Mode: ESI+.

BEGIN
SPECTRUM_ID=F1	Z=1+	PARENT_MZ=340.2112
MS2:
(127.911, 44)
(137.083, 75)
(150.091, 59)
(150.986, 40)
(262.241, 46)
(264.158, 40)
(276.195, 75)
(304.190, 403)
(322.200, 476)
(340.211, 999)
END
Likely formula C18H29NO5 ([M+H]+, ion C18H30NO5+). (p = 0.93). RT = 191 s Collision energy 35.
Peak assignments: 137.083: C8H11NO+•; 150.091: C9H12NO+; 264.158: C15H22NO3+ (C3H8O2 lost); 276.195: C17H26NO2+ (CH2O2 + H2O lost); 304.190: C18H26NO3+ (2 H2O lost); 322.200: C18H28NO4+ (H2O lost); 340.211: precursor

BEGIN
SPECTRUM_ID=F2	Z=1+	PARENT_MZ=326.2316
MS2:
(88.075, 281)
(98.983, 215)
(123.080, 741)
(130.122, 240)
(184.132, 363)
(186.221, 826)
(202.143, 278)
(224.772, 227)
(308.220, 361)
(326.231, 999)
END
Composition C18H32NO4+; not identified further. (p = 0.95). RT = 191 s Collision energy 35.
Candidates for C18H31NO4 [M+H]+, with the chance of each: CC1CC2OC(=O)C(CN(C)CCO)C2CC2(C)C(O)CCC12 16%; O=C1CCCC=C1CCCCCCCC1NC(CO)C(O)C1O 12%; CC(O)CNCC1C(=O)OC2CC(C)C3CCC(O)C3(C)CC21 4%; other 68%
Peak assignments: 88.075: C4H10NO+; 123.080: C8H11O+; 130.122: C7H16NO+; 184.132: C10H18NO2+; 186.221: C12H28N+; 202.143: C10H20NO3+; 308.220: C18H30NO3+ (H2O lost); 326.231: precursor

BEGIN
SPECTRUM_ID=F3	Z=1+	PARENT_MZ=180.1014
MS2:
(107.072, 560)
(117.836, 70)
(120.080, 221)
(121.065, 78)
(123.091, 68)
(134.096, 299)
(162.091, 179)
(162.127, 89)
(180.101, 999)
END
Likely formula C10H13NO2 ([M+H]+, ion C10H14NO2+). (p = 0.98). RT = 192 s Collision energy 35.
Candidates for C10H13NO2 [M+H]+, with the chance of each: 4-(6-methyl-3-pyridinyl)butanoic acid, Cc1ccc(CCCC(=O)O)cn1 12%; 2-(4-methylanilino)propanoic acid, Cc1ccc(NC(C)C(=O)O)cc1 6%; other 82%
Peak assignments: 107.072: C7H9N+•; 120.080: C8H10N+ (C2H4O2 lost); 121.065: C8H9O+ (C2H5NO lost); 134.096: C9H12N+ (CH2O2 lost); 162.091: C10H12NO+ (H2O lost); 180.101: precursor

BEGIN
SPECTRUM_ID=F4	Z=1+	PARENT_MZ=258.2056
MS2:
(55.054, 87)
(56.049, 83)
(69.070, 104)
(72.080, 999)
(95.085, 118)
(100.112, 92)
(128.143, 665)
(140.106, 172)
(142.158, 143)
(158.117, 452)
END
Ion formula probably C14H28NO3+. (p = 0.83). RT = 192 s Collision energy 35.
Peak assignments: 55.054: C4H7+; 56.049: C3H6N+; 69.070: C5H9+; 72.080: C4H10N+; 95.085: C7H11+; 100.112: C6H14N+; 128.143: C8H18N+; 140.106: C8H14NO+; 142.158: C9H20N+; 158.117: C8H16NO2+

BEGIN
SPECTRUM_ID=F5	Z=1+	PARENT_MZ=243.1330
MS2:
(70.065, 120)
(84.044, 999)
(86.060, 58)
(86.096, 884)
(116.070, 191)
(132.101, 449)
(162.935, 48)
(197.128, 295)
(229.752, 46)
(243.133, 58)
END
Composition C11H19N2O4+; not identified further. (p = 1.00). RT = 190 s Collision energy 35.
Peak assignments: 70.065: C4H8N+; 84.044: C4H6NO+; 86.060: C4H8NO+; 86.096: C5H12N+; 116.070: C5H10NO2+; 132.101: C6H14NO2+; 197.128: C10H17N2O2+ (CH2O2 lost); 243.133: precursor

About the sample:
Species: Homo sapiens
Acquired on: Obitrap ID-X Tribrid
Time: 872 days post-mortem
Clinical group: deceased body donor
Method: HILIC, positive ESI, metabolomics
Material: tibial bone
Decomposition stage: Skeletonised
Study: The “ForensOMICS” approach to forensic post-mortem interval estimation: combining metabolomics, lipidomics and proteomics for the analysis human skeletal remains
